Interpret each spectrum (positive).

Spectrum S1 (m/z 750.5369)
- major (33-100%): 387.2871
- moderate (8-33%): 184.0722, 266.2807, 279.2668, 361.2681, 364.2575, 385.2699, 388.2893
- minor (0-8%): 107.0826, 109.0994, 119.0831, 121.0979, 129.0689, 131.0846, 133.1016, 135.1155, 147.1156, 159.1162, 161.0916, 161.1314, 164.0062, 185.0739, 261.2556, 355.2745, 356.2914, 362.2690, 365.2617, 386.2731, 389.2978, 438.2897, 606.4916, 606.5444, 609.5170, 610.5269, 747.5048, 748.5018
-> The ion is C43H77NO7P+. RT = 12.3 min.
Annotated peaks: 610.5269 = C37H73NO3P+ loss of C6H4O4; 606.5444 = C38H72NO4+ loss of C5H5O3P; 387.2871 = C25H39O3+; 361.2681 = C23H37O3+; 279.2668 = C19H35O+; 266.2807 = C18H36N+; 161.1314 = C12H17+; 135.1155 = C10H15+; 133.1016 = C10H13+; 131.0846 = C10H11+; 119.0831 = C9H11+

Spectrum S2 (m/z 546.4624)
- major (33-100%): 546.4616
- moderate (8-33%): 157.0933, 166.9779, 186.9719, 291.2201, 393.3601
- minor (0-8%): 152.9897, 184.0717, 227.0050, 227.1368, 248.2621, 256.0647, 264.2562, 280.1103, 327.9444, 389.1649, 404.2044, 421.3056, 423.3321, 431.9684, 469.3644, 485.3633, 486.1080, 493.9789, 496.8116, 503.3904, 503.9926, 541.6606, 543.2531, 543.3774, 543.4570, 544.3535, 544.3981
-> Unknown. RT = 12.6 min

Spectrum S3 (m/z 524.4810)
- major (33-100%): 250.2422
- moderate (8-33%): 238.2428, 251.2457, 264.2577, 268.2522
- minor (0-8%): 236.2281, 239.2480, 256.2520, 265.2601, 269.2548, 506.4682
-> No confident match or formula. RT = 12.6 min

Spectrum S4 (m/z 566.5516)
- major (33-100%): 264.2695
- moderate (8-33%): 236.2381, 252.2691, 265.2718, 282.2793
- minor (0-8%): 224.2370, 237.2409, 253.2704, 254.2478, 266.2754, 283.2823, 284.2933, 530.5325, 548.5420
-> [M+H]+ of Cer 18:1;O2/18:0, C36H71NO3 (rule-based lipid annotation). RT = 13.3 min.
Annotated peaks: 548.5420 = C36H70NO2+ loss of H2O; 282.2793 = C18H36NO+; 264.2695 = C18H34N+; 252.2691 = C17H34N+; 236.2381 = C16H30N+

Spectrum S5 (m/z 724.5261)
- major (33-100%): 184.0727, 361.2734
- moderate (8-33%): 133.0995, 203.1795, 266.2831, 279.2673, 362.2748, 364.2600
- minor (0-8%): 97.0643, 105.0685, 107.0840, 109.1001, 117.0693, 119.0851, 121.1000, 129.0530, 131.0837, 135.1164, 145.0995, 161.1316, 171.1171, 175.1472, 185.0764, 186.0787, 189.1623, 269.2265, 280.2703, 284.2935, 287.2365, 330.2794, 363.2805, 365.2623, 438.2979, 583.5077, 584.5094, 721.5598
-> The ion is C41H75NO7P+. RT = 12.3 min.
Annotated peaks: 584.5094 = C35H71NO3P+ loss of C6H4O4; 583.5077 = C39H67O3+ loss of C2H8NO4P; 438.2979 = C21H45NO6P+; 361.2734 = C23H37O3+; 284.2935 = C18H38NO+; 279.2673 = C19H35O+; 269.2265 = C20H29+; 266.2831 = C18H36N+; 203.1795 = C15H23+; 189.1623 = C14H21+; 145.0995 = C11H13+; 135.1164 = C10H15+; 133.0995 = C10H13+; 129.0530 = C6H9O3+; 121.1000 = C9H13+; 119.0851 = C9H11+; 117.0693 = C9H9+; 109.1001 = C8H13+; 107.0840 = C8H11+; 105.0685 = C8H9+

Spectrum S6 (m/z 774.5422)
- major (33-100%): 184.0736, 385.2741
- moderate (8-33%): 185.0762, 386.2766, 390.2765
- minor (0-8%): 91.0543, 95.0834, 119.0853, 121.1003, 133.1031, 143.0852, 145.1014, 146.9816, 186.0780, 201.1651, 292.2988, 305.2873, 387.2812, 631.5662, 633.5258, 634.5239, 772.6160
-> The ion is C45H77NO7P+. RT = 12.2 min

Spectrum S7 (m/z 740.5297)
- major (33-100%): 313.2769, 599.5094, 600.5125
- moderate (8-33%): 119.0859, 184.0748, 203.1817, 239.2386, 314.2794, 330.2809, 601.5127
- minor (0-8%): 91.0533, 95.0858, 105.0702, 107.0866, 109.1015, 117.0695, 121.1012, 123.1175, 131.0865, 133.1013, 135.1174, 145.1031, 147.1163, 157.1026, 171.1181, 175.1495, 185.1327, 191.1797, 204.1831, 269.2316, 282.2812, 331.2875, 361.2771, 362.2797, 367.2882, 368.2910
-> The ion is C41H75NO8P+. RT = 12.0 min.
Annotated peaks: 599.5094 = C36H72O4P+ loss of C5H3NO4; 147.1163 = C11H15+; 133.1013 = C10H13+; 121.1012 = C9H13+; 119.0859 = C9H11+; 109.1015 = C8H13+; 105.0702 = C8H9+

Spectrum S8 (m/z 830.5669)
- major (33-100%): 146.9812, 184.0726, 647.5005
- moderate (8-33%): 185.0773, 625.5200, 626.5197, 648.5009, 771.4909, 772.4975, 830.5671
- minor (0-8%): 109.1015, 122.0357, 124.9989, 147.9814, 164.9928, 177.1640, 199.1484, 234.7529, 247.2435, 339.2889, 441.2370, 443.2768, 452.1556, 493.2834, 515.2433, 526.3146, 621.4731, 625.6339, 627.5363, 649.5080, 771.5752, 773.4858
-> The ion is C46H82NNaO8P+. RT = 12.3 min.
Annotated peaks: 830.5671 = precursor; 771.4909 = C43H73NaO8P+ loss of C3H9N; 339.2889 = C21H39O3+; 146.9812 = C2H5NaO4P+

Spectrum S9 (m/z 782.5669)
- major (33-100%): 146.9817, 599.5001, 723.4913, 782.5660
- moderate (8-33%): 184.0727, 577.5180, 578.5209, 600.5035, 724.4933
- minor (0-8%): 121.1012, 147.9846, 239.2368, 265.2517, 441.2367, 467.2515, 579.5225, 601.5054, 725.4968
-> Ion C42H82NNaO8P+, likely [M+Na]+ of C42H82NO8P; structure open. RT = 16.2 min.
Annotated peaks: 782.5660 = precursor; 723.4913 = C39H73NaO8P+ loss of C3H9N

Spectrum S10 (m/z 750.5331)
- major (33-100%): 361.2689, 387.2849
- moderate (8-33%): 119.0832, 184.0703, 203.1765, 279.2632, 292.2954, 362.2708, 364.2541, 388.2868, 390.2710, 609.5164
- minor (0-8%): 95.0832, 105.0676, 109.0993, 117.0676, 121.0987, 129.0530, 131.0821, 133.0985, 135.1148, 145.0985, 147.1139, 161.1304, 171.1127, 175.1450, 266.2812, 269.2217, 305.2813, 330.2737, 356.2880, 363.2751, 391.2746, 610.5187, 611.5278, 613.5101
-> The ion is C43H77NO7P+. Likely class: Glycerophospholipids. RT = 12.4 min.
Annotated peaks: 390.2710 = C20H41NO4P+; 387.2849 = C25H39O3+; 361.2689 = C23H37O3+; 305.2813 = C21H37O+; 292.2954 = C20H38N+; 269.2217 = C20H29+; 266.2812 = C18H36N+; 203.1765 = C15H23+; 175.1450 = C13H19+; 161.1304 = C12H17+; 145.0985 = C11H13+; 135.1148 = C10H15+; 133.0985 = C10H13+; 129.0530 = C6H9O3+; 121.0987 = C9H13+; 119.0832 = C9H11+; 117.0676 = C9H9+; 109.0993 = C8H13+; 105.0676 = C8H9+; 95.0832 = C7H11+

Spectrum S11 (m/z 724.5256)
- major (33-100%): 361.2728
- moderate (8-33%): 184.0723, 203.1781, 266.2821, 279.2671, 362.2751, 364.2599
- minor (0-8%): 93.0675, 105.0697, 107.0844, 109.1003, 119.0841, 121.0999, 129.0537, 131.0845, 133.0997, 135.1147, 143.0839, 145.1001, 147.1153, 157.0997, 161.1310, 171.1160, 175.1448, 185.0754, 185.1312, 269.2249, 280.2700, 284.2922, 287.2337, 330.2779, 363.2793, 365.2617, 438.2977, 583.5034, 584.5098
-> The ion is C41H75NO7P+. RT = 12.3 min.
Annotated peaks: 583.5034 = C39H67O3+ loss of C2H8NO4P; 361.2728 = C23H37O3+; 330.2779 = C22H36NO+; 279.2671 = C19H35O+; 269.2249 = C20H29+; 266.2821 = C18H36N+; 203.1781 = C15H23+; 157.0997 = C12H13+; 135.1147 = C10H15+; 133.0997 = C10H13+; 129.0537 = C6H9O3+; 119.0841 = C9H11+; 105.0697 = C8H9+

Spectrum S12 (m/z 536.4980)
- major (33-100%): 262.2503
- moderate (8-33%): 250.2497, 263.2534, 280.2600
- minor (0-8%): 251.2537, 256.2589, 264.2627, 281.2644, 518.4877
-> Ion C34H66NO3+, likely [M+H]+ of C34H65NO3; structure open. RT = 12.4 min.
Annotated peaks: 280.2600 = C18H34NO+; 262.2503 = C18H32N+; 250.2497 = C17H32N+

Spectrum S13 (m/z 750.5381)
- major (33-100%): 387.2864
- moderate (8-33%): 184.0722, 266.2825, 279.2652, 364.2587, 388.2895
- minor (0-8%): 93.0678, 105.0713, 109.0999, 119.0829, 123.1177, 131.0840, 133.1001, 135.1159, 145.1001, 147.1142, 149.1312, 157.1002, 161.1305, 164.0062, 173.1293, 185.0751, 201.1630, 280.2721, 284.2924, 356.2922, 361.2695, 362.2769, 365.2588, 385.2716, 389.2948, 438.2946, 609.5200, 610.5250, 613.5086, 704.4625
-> Level 4: C43H77NO7P+. RT = 12.3 min.
Annotated peaks: 609.5200 = C41H69O3+ loss of C2H8NO4P; 387.2864 = C25H39O3+; 361.2695 = C23H37O3+; 279.2652 = C19H35O+; 266.2825 = C18H36N+; 133.1001 = C10H13+

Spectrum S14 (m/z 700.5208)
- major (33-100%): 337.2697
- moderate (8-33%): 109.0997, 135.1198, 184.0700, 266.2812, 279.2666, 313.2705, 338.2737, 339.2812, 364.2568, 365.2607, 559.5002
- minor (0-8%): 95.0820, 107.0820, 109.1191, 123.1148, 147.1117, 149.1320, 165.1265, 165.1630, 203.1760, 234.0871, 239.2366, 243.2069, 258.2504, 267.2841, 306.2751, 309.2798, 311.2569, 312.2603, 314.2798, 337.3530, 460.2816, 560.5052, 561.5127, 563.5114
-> The ion is C39H75NO7P+. Likely class: Glycerophospholipids. RT = 12.4 min.
Annotated peaks: 563.5114 = C33H72O4P+ loss of C6H3NO3; 460.2816 = C23H43NO6P+; 364.2568 = C18H39NO4P+; 337.2697 = C21H37O3+; 313.2705 = C19H37O3+; 311.2569 = C19H35O3+; 306.2751 = C20H36NO+; 279.2666 = C19H35O+; 266.2812 = C18H36N+; 239.2366 = C16H31O+; 234.0871 = C9H17NO4P+; 203.1760 = C15H23+; 165.1630 = C12H21+; 149.1320 = C11H17+; 123.1148 = C9H15+; 109.0997 = C8H13+

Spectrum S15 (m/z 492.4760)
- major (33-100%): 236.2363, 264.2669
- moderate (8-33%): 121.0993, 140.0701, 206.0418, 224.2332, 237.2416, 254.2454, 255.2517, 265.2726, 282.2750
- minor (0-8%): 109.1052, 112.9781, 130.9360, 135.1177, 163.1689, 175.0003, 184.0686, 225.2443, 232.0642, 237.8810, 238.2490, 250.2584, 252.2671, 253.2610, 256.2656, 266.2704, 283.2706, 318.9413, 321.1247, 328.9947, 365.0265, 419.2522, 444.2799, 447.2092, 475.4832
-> ceramide; Cer 32:1;O2; C32H63NO3; [M+H-H2O]+. RT = 12.3 min.
Annotated peaks: 282.2750 = C18H36NO+; 264.2669 = C18H34N+; 254.2454 = C16H32NO+; 252.2671 = C17H34N+; 236.2363 = C16H30N+; 140.0701 = C7H10NO2+; 121.0993 = C9H13+

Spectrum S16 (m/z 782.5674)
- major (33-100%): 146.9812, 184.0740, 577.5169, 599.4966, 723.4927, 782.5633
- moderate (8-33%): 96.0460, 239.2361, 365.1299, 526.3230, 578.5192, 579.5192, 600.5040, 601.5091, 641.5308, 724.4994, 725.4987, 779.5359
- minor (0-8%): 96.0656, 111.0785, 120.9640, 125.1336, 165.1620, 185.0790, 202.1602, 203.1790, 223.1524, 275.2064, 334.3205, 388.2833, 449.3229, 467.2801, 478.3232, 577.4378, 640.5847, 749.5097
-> Ion C42H82NNaO8P+, likely [M+Na]+ of C42H82NO8P; structure open. RT = 16.2 min.
Annotated peaks: 782.5633 = precursor; 723.4927 = C39H73NaO8P+ loss of C3H9N; 526.3230 = C26H50NNaO6P+; 239.2361 = C16H31O+; 223.1524 = C10H23O5+; 203.1790 = C15H23+; 146.9812 = C2H5NaO4P+

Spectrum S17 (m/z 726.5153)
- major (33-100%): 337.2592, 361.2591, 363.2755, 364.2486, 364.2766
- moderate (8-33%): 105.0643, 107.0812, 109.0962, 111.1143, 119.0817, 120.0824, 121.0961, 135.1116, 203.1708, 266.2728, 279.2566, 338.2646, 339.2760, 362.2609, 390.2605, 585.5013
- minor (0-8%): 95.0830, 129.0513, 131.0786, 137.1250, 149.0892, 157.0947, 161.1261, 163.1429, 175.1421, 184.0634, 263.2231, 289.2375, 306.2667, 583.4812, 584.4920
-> Not annotated. RT = 12.6 min

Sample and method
Source: Homo sapiens
Mass spectrometer: maXis
Preparation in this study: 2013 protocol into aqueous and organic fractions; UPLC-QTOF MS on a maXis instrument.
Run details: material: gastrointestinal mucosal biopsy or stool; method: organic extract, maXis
Study: Human dataset
Keywords: Human, Gastrointestinal tract
